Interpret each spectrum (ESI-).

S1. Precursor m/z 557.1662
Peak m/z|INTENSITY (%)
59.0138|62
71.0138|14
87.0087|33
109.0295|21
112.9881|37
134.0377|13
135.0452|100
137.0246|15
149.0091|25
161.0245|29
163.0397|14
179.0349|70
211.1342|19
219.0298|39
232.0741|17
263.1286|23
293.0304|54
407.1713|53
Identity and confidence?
Ion formula C28H29O12-; adduct and structure open. Confidence 0.98. Energy setting: 27.5.
Peaks:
59.0138 = C2H3O2-
71.0138 = C3H3O2-
87.0087 = C3H3O3-
109.0295 = C6H5O2-
112.9881 = C4HO4-
134.0377 = C8H6O2-•
135.0452 = C8H7O2-
137.0246 = C7H5O3-
149.0091 = C4H5O6-
161.0245 = C9H5O3-
163.0397 = C9H7O3-
179.0349 = C9H7O4-
211.1342 = C12H19O3-
219.0298 = C11H7O5-
232.0741 = C13H12O4-•
263.1286 = C15H19O4-
293.0304 = C13H9O8-

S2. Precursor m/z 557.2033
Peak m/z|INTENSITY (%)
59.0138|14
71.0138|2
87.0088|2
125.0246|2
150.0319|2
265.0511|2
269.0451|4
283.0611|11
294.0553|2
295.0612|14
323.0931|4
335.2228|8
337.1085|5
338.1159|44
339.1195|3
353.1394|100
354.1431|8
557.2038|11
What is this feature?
Ion C29H33O11-, likely [M-H]- of C29H34O11; structure open. Confidence 0.98. Energy setting: 27.5.
Peaks:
59.0138 = C2H3O2-
283.0611 = C16H11O5-
295.0612 = C17H11O5-
337.1085 = C20H17O5-
338.1159 = C20H18O5-•
353.1394 = C21H21O5-
557.2038 = precursor

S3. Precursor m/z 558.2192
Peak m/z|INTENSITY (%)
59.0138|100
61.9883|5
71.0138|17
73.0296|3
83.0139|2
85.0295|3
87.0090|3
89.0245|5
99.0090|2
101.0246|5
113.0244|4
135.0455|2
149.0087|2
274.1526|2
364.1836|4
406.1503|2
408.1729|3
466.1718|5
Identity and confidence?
Precursor ion composition C25H36NO13-; no structure assigned. Energy setting: 27.5.
Peaks:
59.0138 = C2H3O2-
71.0138 = C3H3O2-
89.0245 = C3H5O3-
101.0246 = C4H5O3-
113.0244 = C5H5O3-
466.1718 = C22H28NO10- (C3H8O3 lost)

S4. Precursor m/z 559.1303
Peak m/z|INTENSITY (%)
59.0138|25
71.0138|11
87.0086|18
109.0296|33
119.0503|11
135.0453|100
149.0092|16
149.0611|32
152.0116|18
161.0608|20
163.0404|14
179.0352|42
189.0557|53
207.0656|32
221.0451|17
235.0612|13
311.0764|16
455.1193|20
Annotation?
Ion C23H27O16-, likely [M-H]- of C23H28O16; structure open. Confidence 0.91. Energy setting: 27.5.
Peaks:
59.0138 = C2H3O2-
71.0138 = C3H3O2-
87.0086 = C3H3O3-
109.0296 = C6H5O2-
119.0503 = C8H7O-
135.0453 = C8H7O2-
149.0092 = C4H5O6-
149.0611 = C9H9O2-
152.0116 = C7H4O4-•
161.0608 = C10H9O2-
163.0404 = C9H7O3-
179.0352 = C9H7O4-
189.0557 = C11H9O3-
235.0612 = C12H11O5-

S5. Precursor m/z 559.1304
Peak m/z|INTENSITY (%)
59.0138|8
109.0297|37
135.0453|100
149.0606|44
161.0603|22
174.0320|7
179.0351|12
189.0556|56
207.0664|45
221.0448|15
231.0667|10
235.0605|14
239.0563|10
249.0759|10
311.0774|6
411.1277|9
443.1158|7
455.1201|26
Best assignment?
Ion C23H27O16-, likely [M-H]- of C23H28O16; structure open. Confidence 0.94. Energy setting: 27.5.
Peaks:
59.0138 = C2H3O2-
109.0297 = C6H5O2-
135.0453 = C8H7O2-
149.0606 = C9H9O2-
161.0603 = C10H9O2-
179.0351 = C9H7O4-
189.0556 = C11H9O3-
207.0664 = C11H11O4-
231.0667 = C13H11O4-
239.0563 = C11H11O6-
311.0774 = C14H15O8-
455.1201 = C20H23O12-

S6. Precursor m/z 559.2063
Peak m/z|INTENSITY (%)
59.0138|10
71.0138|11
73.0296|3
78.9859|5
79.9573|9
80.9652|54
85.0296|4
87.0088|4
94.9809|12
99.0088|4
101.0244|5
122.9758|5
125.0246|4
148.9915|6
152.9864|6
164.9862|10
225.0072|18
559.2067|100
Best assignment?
Ion C22H39O14S-, likely [M-H]- of C22H40O14S; structure open. Confidence 0.92. Energy setting: 27.5.
Peaks:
59.0138 = C2H3O2-
71.0138 = C3H3O2-
73.0296 = C3H5O2-
78.9859 = CH3O2S-
80.9652 = HO3S-
85.0296 = C4H5O2-
87.0088 = C3H3O3-
94.9809 = CH3O3S-
99.0088 = C4H3O3-
101.0244 = C4H5O3-
122.9758 = C2H3O4S-
125.0246 = C6H5O3-
148.9915 = C4H5O4S-
152.9864 = C3H5O5S-
164.9862 = C4H5O5S-
225.0072 = C6H9O7S-
559.2067 = precursor

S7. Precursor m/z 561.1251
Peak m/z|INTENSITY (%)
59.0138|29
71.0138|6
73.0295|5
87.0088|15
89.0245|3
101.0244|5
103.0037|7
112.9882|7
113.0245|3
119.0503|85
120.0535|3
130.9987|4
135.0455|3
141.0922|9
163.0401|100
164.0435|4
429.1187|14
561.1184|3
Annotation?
Ion C26H25O14-, likely [M-H]- of C26H26O14; structure open. Confidence 0.92. Energy setting: 27.5.
Peaks:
59.0138 = C2H3O2-
71.0138 = C3H3O2-
73.0295 = C3H5O2-
87.0088 = C3H3O3-
101.0244 = C4H5O3-
103.0037 = C3H3O4-
112.9882 = C4HO4-
119.0503 = C8H7O-
141.0922 = C8H13O2-
163.0401 = C9H7O3-

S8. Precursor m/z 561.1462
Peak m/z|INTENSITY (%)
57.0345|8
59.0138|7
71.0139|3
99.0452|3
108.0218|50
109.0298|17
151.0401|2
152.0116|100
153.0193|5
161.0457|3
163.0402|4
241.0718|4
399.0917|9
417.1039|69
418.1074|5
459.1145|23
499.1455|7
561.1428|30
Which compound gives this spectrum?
Ion C23H29O16-, likely [M-H]- of C23H30O16; structure open. Confidence 0.99. Energy setting: 27.5.
Ranked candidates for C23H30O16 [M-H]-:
CC(O)(CC(=O)O)CC(=O)OCC1(O)COC(OC2C(Oc3ccc(O)c(C(=O)O)c3)OCC(O)C2O)C1O (in silico), p=11%
not listed, p=89%
Peaks:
57.0345 = C3H5O-
59.0138 = C2H3O2-
108.0218 = C6H4O2-•
109.0298 = C6H5O2-
152.0116 = C7H4O4-•
153.0193 = C7H5O4-
163.0402 = C9H7O3-
417.1039 = C17H21O12-
459.1145 = C19H23O13-
561.1428 = precursor

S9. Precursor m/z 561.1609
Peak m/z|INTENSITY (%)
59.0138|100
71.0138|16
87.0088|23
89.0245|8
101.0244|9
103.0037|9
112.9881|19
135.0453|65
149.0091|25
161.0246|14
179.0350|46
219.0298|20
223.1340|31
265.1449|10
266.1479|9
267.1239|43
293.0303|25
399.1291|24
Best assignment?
Ion formula C27H29O13-; adduct and structure open. Confidence 0.97. Energy setting: 27.5.
Peaks:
59.0138 = C2H3O2-
71.0138 = C3H3O2-
87.0088 = C3H3O3-
89.0245 = C3H5O3-
101.0244 = C4H5O3-
103.0037 = C3H3O4-
112.9881 = C4HO4-
135.0453 = C8H7O2-
149.0091 = C4H5O6-
161.0246 = C9H5O3-
179.0350 = C9H7O4-
219.0298 = C11H7O5-
223.1340 = C13H19O3-
265.1449 = C15H21O4-
267.1239 = C14H19O5-
293.0303 = C13H9O8-

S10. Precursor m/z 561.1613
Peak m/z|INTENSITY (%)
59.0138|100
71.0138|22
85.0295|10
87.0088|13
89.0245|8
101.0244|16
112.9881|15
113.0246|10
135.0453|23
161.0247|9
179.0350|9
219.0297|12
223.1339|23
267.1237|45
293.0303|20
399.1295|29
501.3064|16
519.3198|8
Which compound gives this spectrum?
Ion C27H29O13-, likely [M-H]- of C27H30O13; structure open. Confidence 0.95. Energy setting: 27.5.
Peaks:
59.0138 = C2H3O2-
71.0138 = C3H3O2-
85.0295 = C4H5O2-
87.0088 = C3H3O3-
89.0245 = C3H5O3-
101.0244 = C4H5O3-
112.9881 = C4HO4-
113.0246 = C5H5O3-
135.0453 = C8H7O2-
161.0247 = C9H5O3-
179.0350 = C9H7O4-
219.0297 = C11H7O5-
223.1339 = C13H19O3-
267.1237 = C14H19O5-
293.0303 = C13H9O8-

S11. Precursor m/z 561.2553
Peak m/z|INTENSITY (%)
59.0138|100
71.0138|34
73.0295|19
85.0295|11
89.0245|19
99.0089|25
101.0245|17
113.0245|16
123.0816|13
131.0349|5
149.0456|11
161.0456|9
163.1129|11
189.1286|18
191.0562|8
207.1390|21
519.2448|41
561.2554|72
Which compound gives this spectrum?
Ion C26H41O13-, likely [M-H]- of C26H42O13; structure open. Confidence 0.99. Energy setting: 27.5.
Peaks:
59.0138 = C2H3O2-
71.0138 = C3H3O2-
73.0295 = C3H5O2-
85.0295 = C4H5O2-
89.0245 = C3H5O3-
99.0089 = C4H3O3-
101.0245 = C4H5O3-
113.0245 = C5H5O3-
123.0816 = C8H11O-
131.0349 = C5H7O4-
149.0456 = C5H9O5-
161.0456 = C6H9O5-
163.1129 = C11H15O-
189.1286 = C13H17O-
191.0562 = C7H11O6-
207.1390 = C13H19O2-
519.2448 = C24H39O12- (C2H2O lost)
561.2554 = precursor

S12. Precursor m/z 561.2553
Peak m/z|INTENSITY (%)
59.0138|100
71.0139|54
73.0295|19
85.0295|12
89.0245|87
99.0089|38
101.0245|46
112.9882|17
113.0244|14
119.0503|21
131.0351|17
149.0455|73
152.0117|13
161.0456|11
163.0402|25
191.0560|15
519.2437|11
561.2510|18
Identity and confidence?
Ion formula C26H41O13-; adduct and structure open. Confidence 0.99. Energy setting: 27.5.
Peaks:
59.0138 = C2H3O2-
71.0139 = C3H3O2-
73.0295 = C3H5O2-
85.0295 = C4H5O2-
89.0245 = C3H5O3-
99.0089 = C4H3O3-
101.0245 = C4H5O3-
112.9882 = C4HO4-
113.0244 = C5H5O3-
119.0503 = C8H7O-
131.0351 = C5H7O4-
149.0455 = C5H9O5-
152.0117 = C7H4O4-•
161.0456 = C6H9O5-
163.0402 = C9H7O3-
191.0560 = C7H11O6-
561.2510 = precursor

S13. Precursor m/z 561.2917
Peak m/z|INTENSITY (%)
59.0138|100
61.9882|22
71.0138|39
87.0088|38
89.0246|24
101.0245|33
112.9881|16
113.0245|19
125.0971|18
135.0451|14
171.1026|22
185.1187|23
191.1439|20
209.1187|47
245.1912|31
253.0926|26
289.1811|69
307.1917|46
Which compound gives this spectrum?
Ion formula C27H45O12-; adduct and structure open. Confidence 0.97. Energy setting: 27.5.
Peaks:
59.0138 = C2H3O2-
71.0138 = C3H3O2-
87.0088 = C3H3O3-
89.0246 = C3H5O3-
101.0245 = C4H5O3-
112.9881 = C4HO4-
113.0245 = C5H5O3-
125.0971 = C8H13O-
135.0451 = C8H7O2-
171.1026 = C9H15O3-
185.1187 = C10H17O3-
191.1439 = C13H19O-
209.1187 = C12H17O3-
245.1912 = C17H25O-
253.0926 = C9H17O8-
289.1811 = C18H25O3-
307.1917 = C18H27O4-

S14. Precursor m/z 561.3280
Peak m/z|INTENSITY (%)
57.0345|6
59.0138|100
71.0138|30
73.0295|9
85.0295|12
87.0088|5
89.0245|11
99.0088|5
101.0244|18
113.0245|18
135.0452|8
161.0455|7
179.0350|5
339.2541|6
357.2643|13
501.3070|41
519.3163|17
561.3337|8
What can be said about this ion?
Ion formula C28H49O11-; adduct and structure open. Confidence 0.97. Energy setting: 27.5.
Peaks:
57.0345 = C3H5O-
59.0138 = C2H3O2-
71.0138 = C3H3O2-
73.0295 = C3H5O2-
85.0295 = C4H5O2-
87.0088 = C3H3O3-
89.0245 = C3H5O3-
99.0088 = C4H3O3-
101.0244 = C4H5O3-
113.0245 = C5H5O3-
135.0452 = C8H7O2-
161.0455 = C6H9O5-
179.0350 = C9H7O4-
339.2541 = C20H35O4-
501.3070 = C26H45O9- (C2H4O2 lost)
561.3337 = precursor

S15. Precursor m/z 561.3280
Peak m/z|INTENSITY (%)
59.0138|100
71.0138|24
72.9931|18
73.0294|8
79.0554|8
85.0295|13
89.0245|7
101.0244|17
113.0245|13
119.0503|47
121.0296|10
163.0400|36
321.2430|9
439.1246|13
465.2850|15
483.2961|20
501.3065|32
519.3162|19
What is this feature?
Ion formula C28H49O11-; adduct and structure open. Confidence 0.97. Energy setting: 27.5.
Peaks:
59.0138 = C2H3O2-
71.0138 = C3H3O2-
72.9931 = C2HO3-
73.0294 = C3H5O2-
79.0554 = C6H7-
85.0295 = C4H5O2-
89.0245 = C3H5O3-
101.0244 = C4H5O3-
113.0245 = C5H5O3-
119.0503 = C8H7O-
121.0296 = C7H5O2-
163.0400 = C9H7O3-

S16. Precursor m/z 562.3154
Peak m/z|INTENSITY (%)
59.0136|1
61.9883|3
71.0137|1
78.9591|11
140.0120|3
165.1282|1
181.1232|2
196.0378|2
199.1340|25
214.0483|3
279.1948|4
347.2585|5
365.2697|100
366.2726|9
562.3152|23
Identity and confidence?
Ion C27H49NO9P-, likely [M-H]- of C27H50NO9P; structure open. Class: Glycerophospholipids. Confidence 0.97. Energy setting: 27.5.
Peaks:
78.9591 = O3P-
199.1340 = C11H19O3-
365.2697 = C22H37O4-
562.3152 = precursor

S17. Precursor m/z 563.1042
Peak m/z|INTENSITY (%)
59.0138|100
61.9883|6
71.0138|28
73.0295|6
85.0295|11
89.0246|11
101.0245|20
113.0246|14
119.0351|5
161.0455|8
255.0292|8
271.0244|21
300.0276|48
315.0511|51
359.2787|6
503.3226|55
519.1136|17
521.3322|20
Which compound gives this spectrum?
Ion C25H23O15-, likely [M-H]- of C25H24O15; structure open. Class: Flavonoids. Confidence 0.97. Energy setting: 27.5.
Ranked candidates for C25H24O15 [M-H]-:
COc1cc(O)c2c(=O)c(OC3OC(COC(=O)CC(=O)O)C(O)C(O)C3O)c(-c3ccc(O)c(O)c3)oc2c1 (in silico), p=7%
Isorhamnetin 3-(6''-malonylglucoside), COc1cc(-c2oc3cc(O)cc(O)c3c(=O)c2OC2OC(COC(=O)CC(=O)O)C(O)C(O)C2O)ccc1O, p=5%
not listed, p=88%
Peaks:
59.0138 = C2H3O2-
71.0138 = C3H3O2-
73.0295 = C3H5O2-
85.0295 = C4H5O2-
89.0246 = C3H5O3-
101.0245 = C4H5O3-
113.0246 = C5H5O3-
119.0351 = C4H7O4-
161.0455 = C6H9O5-
300.0276 = C15H8O7-•
315.0511 = C16H11O7-

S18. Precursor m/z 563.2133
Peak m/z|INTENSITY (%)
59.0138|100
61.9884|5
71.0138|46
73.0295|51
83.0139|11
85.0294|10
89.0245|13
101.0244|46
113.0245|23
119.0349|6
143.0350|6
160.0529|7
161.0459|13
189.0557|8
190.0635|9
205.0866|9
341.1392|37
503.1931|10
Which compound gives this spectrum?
Ion C28H35O12-, likely [M-H]- of C28H36O12; structure open. Confidence 0.99. Energy setting: 27.5.
Ranked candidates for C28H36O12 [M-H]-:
COc1cc(CC2COC(c3ccc(O)c(OC)c3)C2COC2OC(COC(C)=O)C(O)C(O)C2O)ccc1O (in silico), p=13%
not listed, p=87%
Peaks:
59.0138 = C2H3O2-
71.0138 = C3H3O2-
73.0295 = C3H5O2-
83.0139 = C4H3O2-
85.0294 = C4H5O2-
89.0245 = C3H5O3-
101.0244 = C4H5O3-
113.0245 = C5H5O3-
119.0349 = C4H7O4-
143.0350 = C6H7O4-
161.0459 = C6H9O5-
189.0557 = C11H9O3-
205.0866 = C12H13O3-
503.1931 = C26H31O10- (C2H4O2 lost)

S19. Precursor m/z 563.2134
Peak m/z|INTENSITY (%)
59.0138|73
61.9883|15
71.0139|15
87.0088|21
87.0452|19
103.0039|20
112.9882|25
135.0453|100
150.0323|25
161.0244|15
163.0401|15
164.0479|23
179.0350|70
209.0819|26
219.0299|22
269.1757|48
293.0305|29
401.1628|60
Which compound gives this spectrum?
Best ion formula, uncertain: C28H35O12-. Confidence 0.86. Energy setting: 27.5.
Peaks:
59.0138 = C2H3O2-
71.0139 = C3H3O2-
87.0088 = C3H3O3-
87.0452 = C4H7O2-
103.0039 = C3H3O4-
112.9882 = C4HO4-
135.0453 = C8H7O2-
150.0323 = C8H6O3-•
161.0244 = C9H5O3-
163.0401 = C9H7O3-
164.0479 = C9H8O3-•
179.0350 = C9H7O4-
209.0819 = C11H13O4-
219.0299 = C11H7O5-
269.1757 = C15H25O4-
293.0305 = C13H9O8-
401.1628 = C22H25O7-

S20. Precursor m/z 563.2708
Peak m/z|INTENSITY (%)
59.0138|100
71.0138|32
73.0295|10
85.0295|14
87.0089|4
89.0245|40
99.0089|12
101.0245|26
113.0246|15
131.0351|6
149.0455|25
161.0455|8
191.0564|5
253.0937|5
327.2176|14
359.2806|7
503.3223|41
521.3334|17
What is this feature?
Ion formula C26H43O13-; adduct and structure open. Confidence 0.99. Energy setting: 27.5.
Peaks:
59.0138 = C2H3O2-
71.0138 = C3H3O2-
73.0295 = C3H5O2-
85.0295 = C4H5O2-
87.0089 = C3H3O3-
89.0245 = C3H5O3-
99.0089 = C4H3O3-
101.0245 = C4H5O3-
113.0246 = C5H5O3-
131.0351 = C5H7O4-
149.0455 = C5H9O5-
161.0455 = C6H9O5-
191.0564 = C7H11O6-
253.0937 = C9H17O8-
359.2806 = C20H39O5-

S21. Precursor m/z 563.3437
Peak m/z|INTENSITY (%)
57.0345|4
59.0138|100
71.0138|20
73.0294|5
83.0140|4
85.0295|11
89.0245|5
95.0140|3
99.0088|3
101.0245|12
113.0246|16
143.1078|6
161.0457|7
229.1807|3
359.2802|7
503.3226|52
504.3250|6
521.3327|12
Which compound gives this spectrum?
Ion formula C28H51O11-; adduct and structure open. Confidence 0.98. Energy setting: 27.5.
Peaks:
59.0138 = C2H3O2-
71.0138 = C3H3O2-
73.0294 = C3H5O2-
85.0295 = C4H5O2-
89.0245 = C3H5O3-
101.0245 = C4H5O3-
113.0246 = C5H5O3-
143.1078 = C8H15O2-
161.0457 = C6H9O5-
359.2802 = C20H39O5-
503.3226 = C26H47O9- (C2H4O2 lost)

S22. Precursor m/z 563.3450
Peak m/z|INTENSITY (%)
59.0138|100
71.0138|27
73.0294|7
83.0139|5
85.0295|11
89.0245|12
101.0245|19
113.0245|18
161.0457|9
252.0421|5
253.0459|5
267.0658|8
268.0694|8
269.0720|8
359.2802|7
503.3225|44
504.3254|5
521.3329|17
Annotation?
Ion formula C28H51O11-; adduct and structure open. Confidence 0.98. Energy setting: 27.5.
Peaks:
59.0138 = C2H3O2-
71.0138 = C3H3O2-
73.0294 = C3H5O2-
83.0139 = C4H3O2-
85.0295 = C4H5O2-
89.0245 = C3H5O3-
101.0245 = C4H5O3-
113.0245 = C5H5O3-
161.0457 = C6H9O5-
503.3225 = C26H47O9- (C2H4O2 lost)

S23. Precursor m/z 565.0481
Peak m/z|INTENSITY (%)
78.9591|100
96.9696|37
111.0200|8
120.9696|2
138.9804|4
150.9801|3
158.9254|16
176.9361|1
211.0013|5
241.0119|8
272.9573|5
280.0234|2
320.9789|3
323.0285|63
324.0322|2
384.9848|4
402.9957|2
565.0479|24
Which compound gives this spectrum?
Putatively Uridine diphosphate glucose (C15H24N2O17P2, [M-H]-): O=c1ccn(C2OC(COP(=O)(O)OP(=O)(O)OC3OC(CO)C(O)C(O)C3O)C(O)C2O)c(=O)[nH]1 A positional isomer or stereoisomer could give the same spectrum. Energy setting: 27.5.
Peaks:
78.9591 = O3P-
96.9696 = H2O4P-
111.0200 = C4H3N2O2-
120.9696 = C2H2O4P-
138.9804 = C2H4O5P-
150.9801 = C3H4O5P-
211.0013 = C5H8O7P-
272.9573 = C5H7O9P2-
280.0234 = C8H11NO8P-
320.9789 = C6H11O11P2-
323.0285 = C13H9NO9-•
384.9848 = C9H11N2O11P2-
402.9957 = C9H13N2O12P2-
565.0479 = precursor

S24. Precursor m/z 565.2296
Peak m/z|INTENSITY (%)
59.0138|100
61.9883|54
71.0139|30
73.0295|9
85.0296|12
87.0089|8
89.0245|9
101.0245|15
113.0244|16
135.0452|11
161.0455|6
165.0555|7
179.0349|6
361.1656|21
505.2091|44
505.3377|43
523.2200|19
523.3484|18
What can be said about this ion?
Ion formula C28H37O12-; adduct and structure open. Confidence 1.00. Energy setting: 27.5.
Peaks:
59.0138 = C2H3O2-
71.0139 = C3H3O2-
73.0295 = C3H5O2-
85.0296 = C4H5O2-
87.0089 = C3H3O3-
89.0245 = C3H5O3-
101.0245 = C4H5O3-
113.0244 = C5H5O3-
135.0452 = C8H7O2-
161.0455 = C6H9O5-
165.0555 = C9H9O3-
179.0349 = C9H7O4-
361.1656 = C20H25O6-
505.2091 = C26H33O10- (C2H4O2 lost)
523.2200 = C26H35O11- (C2H2O lost)

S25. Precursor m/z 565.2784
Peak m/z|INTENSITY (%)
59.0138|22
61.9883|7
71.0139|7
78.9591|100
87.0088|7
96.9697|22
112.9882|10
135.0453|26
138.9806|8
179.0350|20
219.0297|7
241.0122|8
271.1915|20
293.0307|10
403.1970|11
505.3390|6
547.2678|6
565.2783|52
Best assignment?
Ion C26H46O11P-, likely [M-H]- of C26H47O11P; structure open. Confidence 0.91. Energy setting: 27.5.
Peaks:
59.0138 = C2H3O2-
71.0139 = C3H3O2-
78.9591 = O3P-
87.0088 = C3H3O3-
96.9697 = H2O4P-
112.9882 = C4HO4-
135.0453 = C8H7O2-
138.9806 = C2H4O5P-
179.0350 = C9H7O4-
219.0297 = C11H7O5-
241.0122 = C6H10O8P-
271.1915 = C15H27O4-
293.0307 = C13H9O8-
547.2678 = C26H44O10P- (H2O lost)
565.2783 = precursor

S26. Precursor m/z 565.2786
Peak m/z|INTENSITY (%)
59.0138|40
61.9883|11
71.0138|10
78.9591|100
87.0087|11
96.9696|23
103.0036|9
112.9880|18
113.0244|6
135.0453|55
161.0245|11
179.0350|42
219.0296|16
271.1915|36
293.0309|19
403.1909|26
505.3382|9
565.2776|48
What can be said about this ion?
Ion formula C26H46O11P-; adduct and structure open. Confidence 0.94. Energy setting: 27.5.
Peaks:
59.0138 = C2H3O2-
71.0138 = C3H3O2-
78.9591 = O3P-
87.0087 = C3H3O3-
96.9696 = H2O4P-
103.0036 = C3H3O4-
112.9880 = C4HO4-
113.0244 = C5H5O3-
135.0453 = C8H7O2-
161.0245 = C9H5O3-
179.0350 = C9H7O4-
219.0296 = C11H7O5-
271.1915 = C15H27O4-
293.0309 = C13H9O8-
403.1909 = C19H32O7P-
565.2776 = precursor

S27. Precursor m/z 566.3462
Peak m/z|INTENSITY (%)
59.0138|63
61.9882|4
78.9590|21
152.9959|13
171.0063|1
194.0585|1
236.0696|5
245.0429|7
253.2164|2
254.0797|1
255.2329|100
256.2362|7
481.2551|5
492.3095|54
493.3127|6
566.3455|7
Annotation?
Ion formula C27H53NO9P-; adduct and structure open. Class: Glycerophospholipids. Confidence 0.92. Energy setting: 27.5.
Peaks:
59.0138 = C2H3O2-
78.9590 = O3P-
152.9959 = C3H6O5P-
236.0696 = C8H15NO5P-
245.0429 = C6H14O8P-
255.2329 = C16H31O2-
492.3095 = C24H47NO7P- (C3H6O2 lost)
566.3455 = precursor

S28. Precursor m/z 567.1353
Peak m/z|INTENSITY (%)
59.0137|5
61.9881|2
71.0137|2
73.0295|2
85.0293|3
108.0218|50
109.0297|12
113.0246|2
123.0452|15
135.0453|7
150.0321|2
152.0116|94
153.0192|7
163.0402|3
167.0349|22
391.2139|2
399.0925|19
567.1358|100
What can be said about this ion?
Ion C25H27O15-, likely [M-H]- of C25H28O15; structure open. Confidence 0.97. Energy setting: 27.5.
Ranked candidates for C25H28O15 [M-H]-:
COc1cc(C(=O)OCC2(O)COC(OC3C(Oc4ccc(O)c(C(=O)O)c4)OCC(O)C3O)C2O)ccc1O, p=47%
not listed, p=53%
Peaks:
59.0137 = C2H3O2-
108.0218 = C6H4O2-•
109.0297 = C6H5O2-
123.0452 = C7H7O2-
135.0453 = C8H7O2-
152.0116 = C7H4O4-•
153.0192 = C7H5O4-
167.0349 = C8H7O4-
567.1358 = precursor

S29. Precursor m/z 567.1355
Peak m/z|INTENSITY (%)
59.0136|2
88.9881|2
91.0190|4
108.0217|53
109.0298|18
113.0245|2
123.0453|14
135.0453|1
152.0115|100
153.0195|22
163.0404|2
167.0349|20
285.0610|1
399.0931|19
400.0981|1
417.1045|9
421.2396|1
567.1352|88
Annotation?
Ion C25H27O15-, likely [M-H]- of C25H28O15; structure open. Confidence 0.99. Energy setting: 27.5.
Ranked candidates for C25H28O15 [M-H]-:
COc1cc(C(=O)OCC2(O)COC(OC3C(Oc4ccc(O)c(C(=O)O)c4)OCC(O)C3O)C2O)ccc1O, p=47%
not listed, p=53%
Peaks:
108.0217 = C6H4O2-•
109.0298 = C6H5O2-
123.0453 = C7H7O2-
152.0115 = C7H4O4-•
153.0195 = C7H5O4-
167.0349 = C8H7O4-
417.1045 = C17H21O12-
567.1352 = precursor

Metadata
Organism listed for the study: Pterocarpus macrocarpus
MS platform: Q Exactive
Dataset: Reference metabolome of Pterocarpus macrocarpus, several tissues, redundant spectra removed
